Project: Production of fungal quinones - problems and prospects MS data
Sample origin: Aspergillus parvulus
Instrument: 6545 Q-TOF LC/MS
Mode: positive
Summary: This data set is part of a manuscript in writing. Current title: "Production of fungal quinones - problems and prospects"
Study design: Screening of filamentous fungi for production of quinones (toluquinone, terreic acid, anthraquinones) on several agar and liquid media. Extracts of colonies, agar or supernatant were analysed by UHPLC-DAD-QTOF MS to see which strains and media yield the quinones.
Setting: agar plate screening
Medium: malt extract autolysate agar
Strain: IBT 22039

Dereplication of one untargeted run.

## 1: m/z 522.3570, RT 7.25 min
55.053 221
60.080 1910 C3H10N+
69.070 241
71.071 482
83.085 303
86.096 5015 C5H12N+
104.106 8091 C5H14NO+
124.999 1115 C2H6O4P+
166.062 516 C5H13NO3P+
184.073 10000 C5H15NO4P+
Assignment: lysophosphatidylcholine; LPC 18:1; C26H52NO7P; [M+H]+. Double-bond position and branching are not determined.

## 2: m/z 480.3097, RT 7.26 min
44.049 6196 C2H6N+
62.059 1753
86.096 757
291.214 307
339.290 10000
339.828 278
340.289 766
419.254 2742 C21H40O6P+ loss of C2H7NO
437.265 240
462.293 8022 C23H45NO6P+ loss of H2O
462.863 565
480.307 8101 C23H47NO7P+ precursor
Assignment: lysophosphatidylethanolamine; LPE 18:1; C23H46NO7P; [M+H]+.

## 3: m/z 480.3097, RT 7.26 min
44.048 10000 C2H6N+
62.059 1941 C2H8NO+
193.153 609
216.063 705 C5H15NO6P+
337.776 287
339.289 9067 C21H39O3+ loss of C2H8NO4P
339.410 203
340.417 352
435.962 681
Assignment: Fragments are those of a lysophosphatidylethanolamine. Mass fits LPE 18:1, C23H46NO7P, as [M+H]+.

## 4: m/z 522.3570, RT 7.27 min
45.056 277
57.068 247
60.080 873 C3H10N+
67.055 409 C5H7+
71.073 352
83.084 469
86.096 5400 C5H12N+
97.099 410
98.981 231
104.106 7227 C5H14NO+
124.998 803 C2H6O4P+
166.062 576 C5H13NO3P+
184.073 10000 C5H15NO4P+
Assignment: Level 3: LPC 18:1 | C26H52NO7P | [M+H]+.

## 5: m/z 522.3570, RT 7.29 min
60.080 652 C3H10N+
71.071 278
104.106 9961 C5H14NO+
184.073 10000
504.344 2240 C26H51NO6P+ loss of H2O
504.399 302
522.356 8975 C26H53NO7P+ precursor
Assignment: Level 3: LPC 18:1 | C26H52NO7P | [M+H]+.

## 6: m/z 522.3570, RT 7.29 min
57.032 482
60.080 2468 C3H10N+
83.085 556 C6H11+
86.096 7568 C5H12N+
88.074 414
97.099 313
104.107 3118 C5H14NO+
107.083 931
124.998 1070
163.012 477
181.023 314
184.073 10000
258.108 281
Assignment: LPC 18:1, C26H52NO7P, [M+H]+; lysophosphatidylcholine by its class-specific fragments.

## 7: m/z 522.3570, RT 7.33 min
67.055 244
86.096 2435 C5H12N+
104.106 2378 C5H14NO+
124.996 576
162.090 581 C10H12NO+
184.072 10000 C5H15NO4P+
426.212 628
Assignment: Level 3: LPC 18:1 | C26H52NO7P | [M+H]+. The chain is known only by its carbons and double bonds.

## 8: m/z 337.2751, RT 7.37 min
43.054 238
45.033 1005 C2H5O+
55.053 2120
57.069 1302 C4H9+
67.053 4175 C5H7+
69.069 2585 C5H9+
71.046 363
77.038 3618 C6H5+
79.053 10000 C6H7+
81.068 2690
91.053 8955 C7H7+
93.069 3342 C7H9+
95.086 1913 C7H11+
99.043 729 C5H7O2+
105.069 4885 C8H9+
107.087 873
117.069 1462 C9H9+
119.086 1235
120.028 265
121.098 1586
128.060 1598
129.067 1335
133.100 2220 C10H13+
145.097 820
149.134 625
161.094 222
197.131 617
Assignment: Ion C21H37O3+, likely [M+H]+ of C21H36O3; structure open. Estimated probability 0.86.

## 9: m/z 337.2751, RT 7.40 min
43.053 1433 C3H7+
55.053 3123
67.052 1725
69.069 3472 C5H9+
81.069 5444 C6H9+
83.086 1274 C6H11+
85.063 1527 C5H9O+
91.053 4585 C7H7+
93.069 10000 C7H9+
95.084 4233 C7H11+
105.069 3506 C8H9+
107.085 2563 C8H11+
119.084 4756 C9H11+
121.099 4163 C9H13+
133.099 2800
135.080 2610 C9H11O+
135.116 2532 C10H15+
137.096 1604
145.102 3389
147.115 2238 C11H15+ loss of C10H22O3
157.100 1124 C12H13+ loss of C9H24O3
159.117 1129 C12H15+ loss of C9H22O3
163.110 1356 C11H15O+ loss of C10H22O2
163.148 1545
175.110 1411 C12H15O+ loss of C9H22O2
175.149 2847
177.125 1742 C12H17O+ loss of C9H20O2
179.105 1242 C11H15O2+ loss of C10H22O
191.141 1160 C13H19O+ loss of C8H18O2
207.135 1174
217.195 1414 C16H25+ loss of C5H12O3
221.153 3608 C14H21O2+ loss of C7H16O
241.195 1002
259.205 1794 C18H27O+ loss of C3H10O2
277.215 2842 C18H29O2+ loss of C3H8O
319.199 963
Assignment: Ion C21H37O3+, likely [M+H]+ of C21H36O3; structure open. Estimated probability 0.85.
Candidates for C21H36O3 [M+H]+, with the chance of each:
  Pregnanetriol, CC(O)C1(O)CCC2C3CCC4CC(O)CCC4(C)C3CCC21C 46%
  something else 54%

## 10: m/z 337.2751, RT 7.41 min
41.037 4575
43.054 9292 C3H7+
55.052 5903
57.069 243
67.052 4893
69.068 3540
73.062 628
77.038 6318 C6H5+
79.053 2649 C6H7+
81.069 3530 C6H9+
87.044 297
91.053 10000 C7H7+
91.089 347
93.069 6616 C7H9+
105.069 8247 C8H9+
107.049 2910 C7H7O+
107.084 2057
109.099 3987
117.070 1126 C9H9+
119.083 5396
121.102 3445
131.085 892 C10H11+
143.085 1103 C11H11+ loss of C10H26O3
147.114 1193
171.116 1844 C13H15+ loss of C8H22O3
279.081 2279
280.796 782
Assignment: Ion formula C21H37O3+; adduct and structure open. Estimated probability 0.98.

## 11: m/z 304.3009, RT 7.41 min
58.064 6582 C3H8N+
91.053 8452 C7H7+
212.237 3552
304.299 10000 C21H38N+ precursor
Assignment: Benzododecinium, CCCCCCCCCCCC[N+](C)(C)Cc1ccccc1 or a close isomer (C21H38N, [M]+). Class: Benzene and substituted derivatives. Estimated probability 0.97.
Candidates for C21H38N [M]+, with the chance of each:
  Benzododecinium, CCCCCCCCCCCC[N+](C)(C)Cc1ccccc1 97%
  something else 3%

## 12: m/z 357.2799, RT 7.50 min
55.052 4800
55.062 978
57.034 756 C3H5O+
57.068 1687
67.053 4697 C5H7+
69.069 1101 C5H9+
71.049 1322 C4H7O+
77.038 3953 C6H5+
79.053 5767 C6H7+
81.069 3445 C6H9+
83.085 1443 C6H11+
91.052 4177
95.085 10000 C7H11+
99.043 1558 C5H7O2+
105.069 2957 C8H9+
107.019 804
107.084 5786 C8H11+
109.100 2163 C8H13+
117.070 2549 C9H9+
119.084 6353 C9H11+
121.102 7349
123.080 1364 C8H11O+
129.069 1328 C10H9+
133.099 1447
135.116 2737 C10H15+
145.101 3162 C11H13+
147.078 1342
147.114 997
159.117 6064
161.133 4358
171.118 1226
172.124 1117 C13H16+•
173.132 1096 C13H17+ loss of C11H20O2
187.148 1976
217.197 1357
228.187 1434
Assignment: Ion formula C24H37O2+; adduct and structure open. Estimated probability 0.93.

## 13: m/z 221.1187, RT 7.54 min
41.037 134
57.068 502
95.083 511
109.064 438 C7H9O+ loss of C6H8O2
135.042 823
137.059 760 C8H9O2+ loss of C5H8O
158.808 135
161.095 5000 C11H13O+ loss of C2H4O2
165.053 3196 C9H9O3+ loss of C4H8
175.108 916
179.105 3069 C11H15O2+ loss of C2H2O
193.120 1682 C12H17O2+ loss of CO
203.106 2551 C13H15O2+ loss of H2O
221.116 10000 C13H17O3+ precursor
Assignment: Ion formula C13H17O3+; adduct and structure open. Estimated probability 1.00.

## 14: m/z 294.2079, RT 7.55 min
57.069 1155 C4H9+
161.094 462 C11H13O+ loss of C6H15NO2
165.053 206
203.106 2559
221.117 10000 C13H17O3+ loss of C4H11N
277.180 586
294.205 294 C17H28NO3+ precursor
Assignment: Ion formula C17H28NO3+; adduct and structure open. Class: Benzene and substituted derivatives. Estimated probability 1.00.

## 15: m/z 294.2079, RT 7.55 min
41.037 1420 C3H5+
43.017 352
43.054 2354 C3H7+
55.017 1978 C3H3O+
57.032 385
57.069 10000 C4H9+
71.049 378
77.038 895 C6H5+
79.053 443 C6H7+
91.053 807 C7H7+
95.083 428
105.069 2537 C8H9+ loss of C9H19NO3
107.048 309
118.078 543
121.064 262
123.042 1421 C7H7O2+ loss of C10H21NO
133.063 365
133.100 2391 C10H13+ loss of C7H15NO3
135.080 796 C9H11O+ loss of C8H17NO2
135.116 389
137.060 1512 C8H9O2+ loss of C9H19NO
142.074 1072
143.085 203
146.072 679
160.087 729
161.095 8613 C11H13O+ loss of C6H15NO2
165.054 570 C9H9O3+ loss of C8H19N
170.072 274
171.115 355
179.107 1450
201.125 362
203.105 460
277.174 440
Assignment: Ion formula C17H28NO3+; adduct and structure open. Estimated probability 1.00.

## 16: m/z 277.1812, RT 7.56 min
41.037 2886
43.017 904 C2H3O+
43.053 3521
51.021 817
52.947 359
55.017 5654 C3H3O+
57.069 10000 C4H9+
69.033 484 C4H5O+
69.068 751
78.005 421
79.053 1396 C6H7+ loss of C11H18O3
81.069 1793 C6H9+ loss of C11H16O3
91.053 7432 C7H7+ loss of C10H18O3
92.061 1074 C7H8+•
93.069 3052 C7H9+ loss of C10H16O3
105.069 4268 C8H9+ loss of C9H16O3
115.052 873
117.069 1220 C9H9+ loss of C8H16O3
119.083 767
121.063 1669 C8H9O+ loss of C9H16O2
123.041 1127
128.062 751
132.056 927
133.101 2308 C10H13+ loss of C7H12O3
137.060 648 C8H9O2+ loss of C9H16O
145.064 2391 C10H9O+ loss of C7H16O2
146.072 2375 C10H10O+•
147.043 646 C9H7O2+ loss of C8H18O
148.907 380
149.057 532
159.080 1238 C11H11O+ loss of C6H14O2
160.087 1003 C11H12O+•
161.096 3630
165.052 989
169.101 498
175.110 695 C12H15O+ loss of C5H10O2
Assignment: Ion formula C17H25O3+; adduct and structure open. Estimated probability 0.98.

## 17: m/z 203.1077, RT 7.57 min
161.095 10000 C11H13O+ loss of C2H2O
161.875 283
175.075 981 C11H11O2+ loss of C2H4
175.111 1625 C12H15O+ loss of CO
176.078 291
184.925 1160
203.106 3018 C13H15O2+ precursor
Assignment: Ion formula C13H15O2+; adduct and structure open. Estimated probability 1.00.

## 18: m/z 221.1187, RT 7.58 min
55.017 1512 C3H3O+ loss of C10H14O2
57.069 1328 C4H9+ loss of C9H8O3
77.038 1025 C6H5+ loss of C7H12O3
115.053 392 C9H7+ loss of C4H10O3
137.057 1377
149.058 1080
161.095 4482 C11H13O+ loss of C2H4O2
165.054 6875 C9H9O3+ loss of C4H8
175.111 998 C12H15O+ loss of CH2O2
179.106 4827 C11H15O2+ loss of C2H2O
203.105 2076 C13H15O2+ loss of H2O
203.214 516
221.117 10000 C13H17O3+ precursor
Assignment: Ion formula C13H17O3+; adduct and structure open. Estimated probability 1.00.
